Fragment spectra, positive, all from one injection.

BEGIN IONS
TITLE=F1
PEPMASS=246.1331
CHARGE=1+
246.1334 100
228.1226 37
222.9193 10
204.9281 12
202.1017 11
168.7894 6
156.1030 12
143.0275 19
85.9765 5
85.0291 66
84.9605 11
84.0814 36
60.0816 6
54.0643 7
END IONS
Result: CAR 4:1;O, C11H19NO5, [M+H]+; acylcarnitine by its class-specific fragments. Retention time: 50 s.
Peak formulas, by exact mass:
60.0816 C3H10N+
84.0814 C5H10N+
85.0291 C4H5O2+
156.1030 C8H14NO2+ loss of C3H6O3
246.1334 C11H20NO5+ precursor

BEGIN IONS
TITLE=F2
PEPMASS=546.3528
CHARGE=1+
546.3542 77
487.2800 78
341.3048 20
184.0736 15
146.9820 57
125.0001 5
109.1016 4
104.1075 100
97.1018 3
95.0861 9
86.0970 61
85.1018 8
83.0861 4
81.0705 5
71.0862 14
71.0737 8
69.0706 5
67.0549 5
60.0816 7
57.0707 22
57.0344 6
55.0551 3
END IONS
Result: Ion formula C26H54NNaO7P+; adduct and structure open. Class: Glycerophospholipids. Estimated probability 1.00. Retention time: 181 s.
Peak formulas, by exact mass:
57.0344 C3H5O+
57.0707 C4H9+
60.0816 C3H10N+
67.0549 C5H7+
69.0706 C5H9+
71.0862 C5H11+
81.0705 C6H9+
85.1018 C6H13+
86.0970 C5H12N+
95.0861 C7H11+
104.1075 C5H14NO+
146.9820 C2H5NaO4P+
341.3048 C21H41O3+
487.2800 C23H45NaO7P+ loss of C3H9N
546.3542 C26H54NNaO7P+ precursor

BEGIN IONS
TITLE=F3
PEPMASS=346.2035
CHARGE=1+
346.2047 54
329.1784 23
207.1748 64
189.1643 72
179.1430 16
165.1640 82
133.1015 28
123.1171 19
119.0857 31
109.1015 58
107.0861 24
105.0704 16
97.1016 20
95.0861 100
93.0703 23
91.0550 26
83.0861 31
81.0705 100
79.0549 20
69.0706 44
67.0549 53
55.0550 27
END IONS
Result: Ion formula C17H32NO4S+; adduct and structure open. Estimated probability 0.97. Retention time: 163 s.
Peak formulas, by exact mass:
55.0550 C4H7+
67.0549 C5H7+
69.0706 C5H9+
79.0549 C6H7+
81.0705 C6H9+
83.0861 C6H11+
91.0550 C7H7+
93.0703 C7H9+
95.0861 C7H11+
97.1016 C7H13+
105.0704 C8H9+
107.0861 C8H11+
109.1015 C8H13+
119.0857 C9H11+
123.1171 C9H15+
133.1015 C10H13+
165.1640 C12H21+
179.1430 C12H19O+
189.1643 C14H21+
207.1748 C14H23O+
329.1784 C17H29O4S+ loss of NH3
346.2047 C17H32NO4S+ precursor

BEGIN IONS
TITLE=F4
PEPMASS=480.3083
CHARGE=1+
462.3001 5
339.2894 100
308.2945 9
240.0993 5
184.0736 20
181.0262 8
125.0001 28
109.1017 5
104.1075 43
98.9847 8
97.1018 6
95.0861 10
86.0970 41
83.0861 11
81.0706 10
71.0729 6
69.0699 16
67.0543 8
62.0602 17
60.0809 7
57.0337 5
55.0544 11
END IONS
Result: Ion formula C23H47NO7P+; adduct and structure open. Class: Glycerophospholipids. Estimated probability 1.00. Retention time: 177 s.
Peak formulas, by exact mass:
55.0544 C4H7+
57.0337 C3H5O+
60.0809 C3H10N+
62.0602 C2H8NO+
67.0543 C5H7+
69.0699 C5H9+
81.0706 C6H9+
83.0861 C6H11+
86.0970 C5H12N+
95.0861 C7H11+
97.1018 C7H13+
98.9847 H4O4P+
104.1075 C5H14NO+
109.1017 C8H13+
125.0001 C2H6O4P+
181.0262 C5H10O5P+
184.0736 C5H15NO4P+
339.2894 C21H39O3+
462.3001 C23H45NO6P+ loss of H2O

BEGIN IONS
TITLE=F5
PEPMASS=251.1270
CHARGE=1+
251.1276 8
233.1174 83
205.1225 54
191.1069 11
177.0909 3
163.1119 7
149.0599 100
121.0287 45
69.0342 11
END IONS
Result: C14H19O4+; most likely C14H18O4 as [M+H]+. No structure assigned. Class: Organooxygen compounds. Estimated probability 0.99. Retention time: 161 s.
Chance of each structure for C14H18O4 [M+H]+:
5-(4-ethoxyphenyl)-3-methyl-5-oxopentanoic acid, CCOc1ccc(C(=O)CC(C)CC(=O)O)cc1 0.22
6-(4-ethoxyphenyl)-6-oxohexanoic acid, CCOc1ccc(C(=O)CCCCC(=O)O)cc1 0.17
not listed 0.61
Peak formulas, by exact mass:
69.0342 C4H5O+
121.0287 C7H5O2+
149.0599 C9H9O2+
163.1119 C11H15O+ loss of C3H4O3
191.1069 C12H15O2+ loss of C2H4O2
205.1225 C13H17O2+ loss of CH2O2
233.1174 C14H17O3+ loss of H2O
251.1276 C14H19O4+ precursor

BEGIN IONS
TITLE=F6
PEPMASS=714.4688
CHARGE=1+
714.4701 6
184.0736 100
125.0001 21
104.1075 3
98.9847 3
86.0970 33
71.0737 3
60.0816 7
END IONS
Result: Ion formula C38H69NO9P+; adduct and structure open. Class: Glycerophospholipids. Estimated probability 0.90. Retention time: 194 s.
Peak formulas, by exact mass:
60.0816 C3H10N+
86.0970 C5H12N+
125.0001 C2H6O4P+
184.0736 C5H15NO4P+
714.4701 C38H69NO9P+ precursor

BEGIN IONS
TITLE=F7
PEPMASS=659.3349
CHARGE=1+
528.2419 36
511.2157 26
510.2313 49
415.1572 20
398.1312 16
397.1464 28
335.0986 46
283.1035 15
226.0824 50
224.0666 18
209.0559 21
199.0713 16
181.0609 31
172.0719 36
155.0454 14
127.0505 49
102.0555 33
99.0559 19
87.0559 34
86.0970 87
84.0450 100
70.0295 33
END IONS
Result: C27H47N8O11+; most likely C27H46N8O11 as [M+H]+. No structure assigned. Class: Carboxylic acids and derivatives. Estimated probability 0.97. Retention time: 136 s.
Peak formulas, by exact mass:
70.0295 C3H4NO+
84.0450 C4H6NO+
86.0970 C5H12N+
87.0559 C3H7N2O+
99.0559 C4H7N2O+
102.0555 C4H8NO2+
127.0505 C5H7N2O2+
155.0454 C6H7N2O3+
172.0719 C6H10N3O3+
181.0609 C8H9N2O3+
199.0713 C8H11N2O4+
209.0559 C9H9N2O4+
224.0666 C9H10N3O4+
226.0824 C9H12N3O4+
283.1035 C10H19O9+
398.1312 C15H20N5O8+
415.1572 C15H23N6O8+
510.2313 C21H32N7O8+
511.2157 C21H31N6O9+
528.2419 C21H34N7O9+

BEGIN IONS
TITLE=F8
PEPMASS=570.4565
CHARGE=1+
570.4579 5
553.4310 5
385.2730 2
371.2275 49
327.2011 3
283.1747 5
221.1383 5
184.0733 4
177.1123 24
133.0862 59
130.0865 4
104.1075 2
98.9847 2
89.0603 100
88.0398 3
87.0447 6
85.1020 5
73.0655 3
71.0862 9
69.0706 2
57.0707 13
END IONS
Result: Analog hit: Polidocanol | CCCCCCCCCCCCOCCOCCOCCOCCOCCOCCOCCOCCOCCO | [M+NH4]+ | delta -30.0106 | -CH2O. That gives C29H60O9 ([M+NH4]+). Treat the relationship as a lead only. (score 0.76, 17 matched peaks). Retention time: 190 s.
Peak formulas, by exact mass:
57.0707 C4H9+
69.0706 C5H9+
71.0862 C5H11+
73.0655 C4H9O+
85.1020 C6H13+
87.0447 C4H7O2+
89.0603 C4H9O2+
133.0862 C6H13O3+
177.1123 C8H17O4+
221.1383 C10H21O5+
553.4310 C29H61O9+ loss of NH3
570.4579 C29H64NO9+ precursor

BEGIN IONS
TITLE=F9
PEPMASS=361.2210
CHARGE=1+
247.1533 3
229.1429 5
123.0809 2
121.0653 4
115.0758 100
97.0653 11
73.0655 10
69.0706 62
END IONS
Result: C18H33O7+; most likely C18H32O7 as [M+H]+. No structure assigned. Estimated probability 0.95. Retention time: 158 s.
Chance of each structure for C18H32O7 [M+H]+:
6-[6-(6-hydroxyhexanoyloxy)hexanoyloxy]hexanoic acid, O=C(O)CCCCCOC(=O)CCCCCOC(=O)CCCCCO 0.16
CCCC(O)CC(=O)OC(CCC)CC(=O)OC(CCC)CC(=O)O (in silico) 0.05
not listed 0.79
Peak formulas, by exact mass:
69.0706 C5H9+
73.0655 C4H9O+
97.0653 C6H9O+
115.0758 C6H11O2+

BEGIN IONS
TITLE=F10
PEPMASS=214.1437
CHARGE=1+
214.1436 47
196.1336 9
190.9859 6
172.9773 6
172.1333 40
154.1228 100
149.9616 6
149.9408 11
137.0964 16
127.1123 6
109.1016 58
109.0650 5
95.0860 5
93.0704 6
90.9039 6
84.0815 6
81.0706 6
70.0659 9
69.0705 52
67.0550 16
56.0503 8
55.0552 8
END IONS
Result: Ion formula C11H20NO3+; adduct and structure open. Estimated probability 1.00. Retention time: 127 s.
Peak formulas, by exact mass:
55.0552 C4H7+
56.0503 C3H6N+
67.0550 C5H7+
69.0705 C5H9+
70.0659 C4H8N+
81.0706 C6H9+
84.0815 C5H10N+
93.0704 C7H9+
95.0860 C7H11+
109.0650 C7H9O+
109.1016 C8H13+
127.1123 C8H15O+ loss of C3H5NO2
137.0964 C9H13O+ loss of C2H7NO2
154.1228 C9H16NO+ loss of C2H4O2
172.1333 C9H18NO2+ loss of C2H2O
196.1336 C11H18NO2+ loss of H2O
214.1436 C11H20NO3+ precursor

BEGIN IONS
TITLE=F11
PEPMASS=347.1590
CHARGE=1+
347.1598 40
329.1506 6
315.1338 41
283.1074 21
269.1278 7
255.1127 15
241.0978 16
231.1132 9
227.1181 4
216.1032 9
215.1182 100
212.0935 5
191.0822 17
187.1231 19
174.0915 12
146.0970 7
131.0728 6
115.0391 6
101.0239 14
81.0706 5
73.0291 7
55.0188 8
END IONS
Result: Ion formula C18H23N2O5+; adduct and structure open. Estimated probability 0.99. Retention time: 155 s.
Peak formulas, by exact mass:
55.0188 C3H3O+
73.0291 C3H5O2+
81.0706 C6H9+
101.0239 C4H5O3+
115.0391 C5H7O3+
146.0970 C10H12N+
174.0915 C11H12NO+
187.1231 C12H15N2+
191.0822 C10H11N2O2+
212.0935 C10H14NO4+
215.1182 C13H15N2O+
216.1032 C13H14NO2+
227.1181 C14H15N2O+
231.1132 C13H15N2O2+
241.0978 C14H13N2O2+
255.1127 C15H15N2O2+ loss of C3H8O3
315.1338 C17H19N2O4+ loss of CH4O
329.1506 C18H21N2O4+ loss of H2O
347.1598 C18H23N2O5+ precursor

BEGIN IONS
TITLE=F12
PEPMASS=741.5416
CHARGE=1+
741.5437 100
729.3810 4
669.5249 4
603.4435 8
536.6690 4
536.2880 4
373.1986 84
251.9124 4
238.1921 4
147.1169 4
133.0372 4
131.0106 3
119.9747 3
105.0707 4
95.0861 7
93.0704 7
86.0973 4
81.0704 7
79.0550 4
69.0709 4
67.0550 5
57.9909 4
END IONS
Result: Ion formula C42H78O8P+; adduct and structure open. This ion alone may not settle the call. Estimated probability 0.93. Retention time: 295 s.
Peak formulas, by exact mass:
67.0550 C5H7+
69.0709 C5H9+
79.0550 C6H7+
81.0704 C6H9+
93.0704 C7H9+
95.0861 C7H11+
105.0707 C8H9+
147.1169 C11H15+
373.1986 C15H34O8P+
603.4435 C33H64O7P+
669.5249 C39H74O6P+ loss of C3H4O2
741.5437 C42H78O8P+ precursor

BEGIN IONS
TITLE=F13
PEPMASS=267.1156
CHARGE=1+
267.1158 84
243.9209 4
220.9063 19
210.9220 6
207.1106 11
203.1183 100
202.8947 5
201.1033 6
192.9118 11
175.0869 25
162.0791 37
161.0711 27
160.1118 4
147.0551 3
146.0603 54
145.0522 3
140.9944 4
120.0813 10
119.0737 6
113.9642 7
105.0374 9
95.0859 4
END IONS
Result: Formula C13H18N2O2S ([M+H]+), rings plus double bonds: 6. No structure assigned. Retention time: 128 s.
Peak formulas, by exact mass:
95.0859 C7H11+
105.0374 C4H9OS+
113.9642 C3NO2S+
120.0813 C8H10N+
146.0603 C9H8NO+
160.1118 C11H14N+
161.0711 C9H9N2O+
162.0791 C9H10N2O+•
175.0869 C10H11N2O+ loss of C3H8OS
201.1033 C12H13N2O+ loss of CH6OS
203.1183 C12H15N2O+ loss of CH4OS
267.1158 C13H19N2O2S+ precursor

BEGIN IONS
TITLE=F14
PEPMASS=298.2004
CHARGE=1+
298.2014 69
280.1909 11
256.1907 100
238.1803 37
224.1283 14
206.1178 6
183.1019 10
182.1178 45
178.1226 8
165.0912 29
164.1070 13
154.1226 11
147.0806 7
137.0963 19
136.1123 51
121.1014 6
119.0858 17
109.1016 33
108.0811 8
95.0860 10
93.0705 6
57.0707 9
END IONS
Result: Ion formula C16H28NO4+; adduct and structure open. Estimated probability 0.99. Retention time: 165 s.
Peak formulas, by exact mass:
57.0707 C4H9+
93.0705 C7H9+
95.0860 C7H11+
108.0811 C7H10N+
109.1016 C8H13+
119.0858 C9H11+
121.1014 C9H13+
136.1123 C9H14N+
137.0963 C9H13O+
147.0806 C10H11O+
154.1226 C9H16NO+
164.1070 C10H14NO+
165.0912 C10H13O2+
178.1226 C11H16NO+
182.1178 C10H16NO2+
183.1019 C10H15O3+
224.1283 C12H18NO3+ loss of C4H10O
238.1803 C14H24NO2+ loss of C2H4O2
256.1907 C14H26NO3+ loss of C2H2O
280.1909 C16H26NO3+ loss of H2O
298.2014 C16H28NO4+ precursor

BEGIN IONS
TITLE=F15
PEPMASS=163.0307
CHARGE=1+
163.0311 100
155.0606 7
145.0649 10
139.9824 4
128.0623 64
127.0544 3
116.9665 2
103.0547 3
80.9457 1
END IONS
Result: C10H8Cl+; most likely C10H7Cl as [M+H]+. No structure assigned. Estimated probability 0.96. Retention time: 135 s.
Chance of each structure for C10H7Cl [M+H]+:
1-Chloronaphthalene, Clc1cccc2ccccc12 0.30
2-Chloronaphthalene, Clc1ccc2ccccc2c1 0.10
not listed 0.60
Peak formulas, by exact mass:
103.0547 C8H7+ loss of C2HCl
127.0544 C10H7+ loss of HCl
128.0623 C10H8+•
163.0311 C10H8Cl+ precursor

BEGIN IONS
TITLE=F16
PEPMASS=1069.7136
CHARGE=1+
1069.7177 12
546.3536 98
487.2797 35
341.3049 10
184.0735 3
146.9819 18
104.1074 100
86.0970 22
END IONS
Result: Ion formula C52H108N2NaO14P2+; adduct and structure open. Class: Glycerophospholipids. Estimated probability 0.99. Retention time: 183 s.
Peak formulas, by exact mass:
86.0970 C5H12N+
104.1074 C5H14NO+
146.9819 C2H5NaO4P+
341.3049 C21H41O3+
1069.7177 C52H108N2NaO14P2+ precursor

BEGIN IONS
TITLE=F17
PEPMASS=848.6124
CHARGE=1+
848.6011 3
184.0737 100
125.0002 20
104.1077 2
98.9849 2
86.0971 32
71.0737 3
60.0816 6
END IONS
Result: Ion formula C49H87NO8P+; adduct and structure open. Class: Glycerophospholipids. Estimated probability 0.99. Retention time: 246 s.
Peak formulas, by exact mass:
60.0816 C3H10N+
86.0971 C5H12N+
125.0002 C2H6O4P+
184.0737 C5H15NO4P+

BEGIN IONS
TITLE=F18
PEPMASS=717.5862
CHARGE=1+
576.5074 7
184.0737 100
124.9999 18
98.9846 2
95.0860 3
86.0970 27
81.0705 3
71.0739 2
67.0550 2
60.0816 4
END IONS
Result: SM 35:1;O2, C40H81N2O6P, [M+H]+; sphingomyelin by its class-specific fragments. Sum composition; the individual chains are not resolved. Retention time: 236 s.
Peak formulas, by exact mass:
60.0816 C3H10N+
86.0970 C5H12N+
124.9999 C2H6O4P+
184.0737 C5H15NO4P+

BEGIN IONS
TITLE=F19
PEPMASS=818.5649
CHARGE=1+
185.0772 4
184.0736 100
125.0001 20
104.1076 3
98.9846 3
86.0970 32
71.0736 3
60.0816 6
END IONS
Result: Ion formula C47H81NO8P+; adduct and structure open. Class: Glycerophospholipids. Estimated probability 0.94. Retention time: 224 s.
Peak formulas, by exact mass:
60.0816 C3H10N+
86.0970 C5H12N+
125.0001 C2H6O4P+
184.0736 C5H15NO4P+

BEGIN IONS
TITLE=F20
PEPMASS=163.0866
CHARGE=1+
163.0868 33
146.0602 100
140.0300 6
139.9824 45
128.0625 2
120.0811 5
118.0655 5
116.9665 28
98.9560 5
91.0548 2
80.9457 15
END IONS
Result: Ion formula C9H11N2O+; adduct and structure open. Estimated probability 0.99. Retention time: 125 s.
Peak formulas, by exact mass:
118.0655 C8H8N+ loss of CH3NO
120.0811 C8H10N+ loss of HNCO
146.0602 C9H8NO+ loss of NH3
163.0868 C9H11N2O+ precursor

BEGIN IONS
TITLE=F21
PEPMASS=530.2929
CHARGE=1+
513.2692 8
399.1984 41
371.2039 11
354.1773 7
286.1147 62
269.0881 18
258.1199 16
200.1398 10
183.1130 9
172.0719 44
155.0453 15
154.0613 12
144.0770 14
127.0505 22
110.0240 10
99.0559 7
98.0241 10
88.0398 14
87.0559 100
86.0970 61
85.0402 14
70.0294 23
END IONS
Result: C22H40N7O8+; most likely C22H39N7O8 as [M+H]+. No structure assigned. Estimated probability 0.99. Retention time: 137 s.
Peak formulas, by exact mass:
70.0294 C3H4NO+
85.0402 C3H5N2O+
86.0970 C5H12N+
87.0559 C3H7N2O+
88.0398 C3H6NO2+
98.0241 C4H4NO2+
99.0559 C4H7N2O+
110.0240 C5H4NO2+
127.0505 C5H7N2O2+
144.0770 C5H10N3O2+
154.0613 C6H8N3O2+
155.0453 C6H7N2O3+
172.0719 C6H10N3O3+
183.1130 C9H15N2O2+
200.1398 C9H18N3O2+
286.1147 C10H16N5O5+
354.1773 C15H24N5O5+
371.2039 C15H27N6O5+
399.1984 C16H27N6O6+
513.2692 C22H37N6O8+ loss of NH3

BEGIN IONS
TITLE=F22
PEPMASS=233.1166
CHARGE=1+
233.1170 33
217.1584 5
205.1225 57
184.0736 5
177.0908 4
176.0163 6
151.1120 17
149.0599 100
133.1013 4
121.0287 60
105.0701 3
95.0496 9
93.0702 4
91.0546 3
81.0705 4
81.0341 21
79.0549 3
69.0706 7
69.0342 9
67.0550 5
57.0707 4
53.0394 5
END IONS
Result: Ion formula C14H17O3+; adduct and structure open. Class: Organooxygen compounds. Estimated probability 1.00. Retention time: 162 s.
Peak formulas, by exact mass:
53.0394 C4H5+
57.0707 C4H9+
67.0550 C5H7+
69.0342 C4H5O+
69.0706 C5H9+
81.0341 C5H5O+
95.0496 C6H7O+
121.0287 C7H5O2+
149.0599 C9H9O2+ loss of C5H8O
151.1120 C10H15O+ loss of C4H2O2
177.0908 C11H13O2+ loss of C3H4O
205.1225 C13H17O2+ loss of CO
233.1170 C14H17O3+ precursor

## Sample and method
Sample origin: Mus musculus
MS platform: Q Exactive Plus
Sample: latitude and longitude as deposited: 35.19 N, 97.44 W; health: influenza; method: C8 reverse phase, positive polarity, ddMS2, Q Exactive Plus; extract: methanol-water then dichloromethane-methanol; material: plasma; treatment: influenza A virus infection
Data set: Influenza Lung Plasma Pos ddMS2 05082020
